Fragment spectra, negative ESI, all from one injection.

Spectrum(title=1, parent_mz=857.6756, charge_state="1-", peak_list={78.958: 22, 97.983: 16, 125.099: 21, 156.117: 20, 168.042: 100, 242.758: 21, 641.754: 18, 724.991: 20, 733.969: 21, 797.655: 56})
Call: SM 42:2;O2, C47H93N2O6P, [M+HCOO]-; sphingomyelin by its class-specific fragments. Sum composition; the individual chains are not resolved. Eluted at 934 s. CE 30.
Assigned peaks: 78.958 O3P- | 168.042 C4H11NO4P- | 797.655 C46H90N2O6P- (C2H4O2 lost)

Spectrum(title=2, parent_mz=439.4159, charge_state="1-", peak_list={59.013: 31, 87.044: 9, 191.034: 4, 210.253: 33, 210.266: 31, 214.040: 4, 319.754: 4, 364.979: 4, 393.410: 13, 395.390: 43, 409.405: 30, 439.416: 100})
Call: The ion is C28H55O3-. Eluted at 937 s. CE 30.
Assigned peaks: 87.044 C4H7O2- | 393.410 C27H53O- (CH2O2 lost) | 395.390 C26H51O2- (C2H4O lost) | 409.405 C27H53O2- (CH2O lost) | 439.416 precursor

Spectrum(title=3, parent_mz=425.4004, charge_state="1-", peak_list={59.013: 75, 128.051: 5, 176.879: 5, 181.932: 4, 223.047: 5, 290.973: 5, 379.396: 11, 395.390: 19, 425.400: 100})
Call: The ion is C27H53O3-. Likely class: Fatty Acyls. Eluted at 950 s. CE 30.
Assigned peaks: 59.013 C2H3O2- | 425.400 precursor

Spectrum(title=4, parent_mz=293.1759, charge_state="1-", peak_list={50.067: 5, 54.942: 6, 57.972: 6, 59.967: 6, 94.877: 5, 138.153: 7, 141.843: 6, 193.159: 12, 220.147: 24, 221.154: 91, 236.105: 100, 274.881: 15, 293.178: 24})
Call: Likely formula C17H26O4 ([M-H]-, ion C17H25O4-). Eluted at 953 s. CE 30.
Assigned peaks: 193.159 C13H21O- (C4H4O3 lost) | 220.147 C14H20O2-• | 221.154 C14H21O2- (C3H4O2 lost) | 236.105 C13H16O4-• | 293.178 precursor
Ranked candidates for C17H26O4 [M-H]-: 27% CC(C)(C)C1=CC(O)(CCC(=O)O)C=C(C(C)(C)C)C1=O | 4% CCOC(=O)C1=CC(O)(C(C)(C)C)C(=O)C(C(C)(C)C)=C1 | 4% (3,5-ditert-butyl-4-hydroxyphenyl) 3-hydroxypropanoate, CC(C)(C)c1cc(OC(=O)CCO)cc(C(C)(C)C)c1O | 65% none of these

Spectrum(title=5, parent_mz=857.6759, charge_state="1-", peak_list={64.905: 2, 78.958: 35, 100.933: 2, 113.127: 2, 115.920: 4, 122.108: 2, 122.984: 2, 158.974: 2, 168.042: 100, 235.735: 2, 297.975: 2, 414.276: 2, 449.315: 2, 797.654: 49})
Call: Lipid: SM 42:2;O2 (C47H93N2O6P, [M+HCOO]-). Eluted at 955 s. CE 30.
Assigned peaks: 78.958 O3P- | 168.042 C4H11NO4P- | 797.654 C46H90N2O6P- (C2H4O2 lost)

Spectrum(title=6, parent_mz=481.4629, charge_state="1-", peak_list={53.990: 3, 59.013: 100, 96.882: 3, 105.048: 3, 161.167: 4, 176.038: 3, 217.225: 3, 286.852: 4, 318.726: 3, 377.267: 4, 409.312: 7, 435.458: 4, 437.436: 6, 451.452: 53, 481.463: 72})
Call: The ion is C31H61O3-. Eluted at 962 s. CE 30.
Assigned peaks: 59.013 C2H3O2- | 437.436 C29H57O2- (C2H4O lost) | 451.452 C30H59O2- (CH2O lost) | 481.463 precursor

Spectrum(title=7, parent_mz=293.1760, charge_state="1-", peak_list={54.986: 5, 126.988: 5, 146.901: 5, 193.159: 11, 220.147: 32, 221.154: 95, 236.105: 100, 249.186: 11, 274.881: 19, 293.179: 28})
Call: The ion is C17H25O4-. Eluted at 963 s. CE 30.
Assigned peaks: 193.159 C13H21O- (C4H4O3 lost) | 220.147 C14H20O2-• | 221.154 C14H21O2- (C3H4O2 lost) | 236.105 C13H16O4-• | 249.186 C16H25O2- (CO2 lost) | 293.179 precursor

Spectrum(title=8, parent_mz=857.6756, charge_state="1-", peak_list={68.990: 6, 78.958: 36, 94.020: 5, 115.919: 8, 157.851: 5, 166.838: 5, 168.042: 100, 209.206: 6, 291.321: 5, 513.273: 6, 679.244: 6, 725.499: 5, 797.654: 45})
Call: Level 3: SM 42:2;O2 | C47H93N2O6P | [M+HCOO]-. Eluted at 966 s. CE 30.
Assigned peaks: 78.958 O3P- | 168.042 C4H11NO4P- | 797.654 C46H90N2O6P- (C2H4O2 lost)

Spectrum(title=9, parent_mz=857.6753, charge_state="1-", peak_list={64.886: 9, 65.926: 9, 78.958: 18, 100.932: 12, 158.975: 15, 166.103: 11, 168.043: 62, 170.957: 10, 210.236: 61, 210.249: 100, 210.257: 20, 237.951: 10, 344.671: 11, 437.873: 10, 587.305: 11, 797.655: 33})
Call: sphingomyelin; SM 42:2;O2; C47H93N2O6P; [M+HCOO]-. Eluted at 976 s. CE 30.
Assigned peaks: 168.043 C4H11NO4P-

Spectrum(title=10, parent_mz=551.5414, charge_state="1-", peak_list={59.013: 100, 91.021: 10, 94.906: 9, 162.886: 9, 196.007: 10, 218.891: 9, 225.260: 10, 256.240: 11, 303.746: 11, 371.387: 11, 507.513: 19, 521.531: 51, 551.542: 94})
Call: The ion is C36H71O3-. Eluted at 990 s. CE 30.
Assigned peaks: 59.013 C2H3O2- | 507.513 C34H67O2- (C2H4O lost) | 551.542 precursor

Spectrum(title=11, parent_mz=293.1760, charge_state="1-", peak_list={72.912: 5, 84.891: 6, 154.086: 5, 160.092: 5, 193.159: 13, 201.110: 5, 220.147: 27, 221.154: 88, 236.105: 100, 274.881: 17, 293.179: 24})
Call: The ion is C17H25O4-. Eluted at 994 s. CE 30.
Assigned peaks: 193.159 C13H21O- (C4H4O3 lost) | 220.147 C14H20O2-• | 221.154 C14H21O2- (C3H4O2 lost) | 236.105 C13H16O4-• | 293.179 precursor

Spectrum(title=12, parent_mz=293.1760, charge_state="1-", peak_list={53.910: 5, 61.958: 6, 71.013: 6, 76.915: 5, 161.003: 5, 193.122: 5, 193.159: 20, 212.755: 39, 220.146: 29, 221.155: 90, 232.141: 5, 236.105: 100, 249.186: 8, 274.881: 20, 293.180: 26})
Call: Likely formula C17H26O4 ([M-H]-, ion C17H25O4-). Eluted at 1004 s. CE 30.
Assigned peaks: 193.122 C12H17O2- (C5H8O2 lost) | 193.159 C13H21O- (C4H4O3 lost) | 220.146 C14H20O2-• | 221.155 C14H21O2- (C3H4O2 lost) | 236.105 C13H16O4-• | 249.186 C16H25O2- (CO2 lost)
Ranked candidates for C17H26O4 [M-H]-: 5% CC(C)(C)C1=CC(O)(CCC(=O)O)C=C(C(C)(C)C)C1=O | 4% CCOC(=O)C1=CC(O)(C(C)(C)C)C(=O)C(C(C)(C)C)=C1 | 4% CCOC(=O)c1cc(O)c(C(C)(C)C)c(C(C)(C)C)c1O (in silico) | 87% none of these

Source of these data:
Mass spectrometer: Thermo Q Exactive HF-X Orbitrap
Study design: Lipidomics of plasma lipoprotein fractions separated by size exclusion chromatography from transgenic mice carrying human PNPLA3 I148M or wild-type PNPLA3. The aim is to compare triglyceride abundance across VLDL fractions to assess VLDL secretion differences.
Sample metadata: run type: pooled QC; method: reversed phase C30, polarity switching; material: Blood (plasma); chromatography: Reversed phase; Thermo Accucore C30 (150 x 2.1 mm, 2.6 µm); sec fraction: QC Pool
Title: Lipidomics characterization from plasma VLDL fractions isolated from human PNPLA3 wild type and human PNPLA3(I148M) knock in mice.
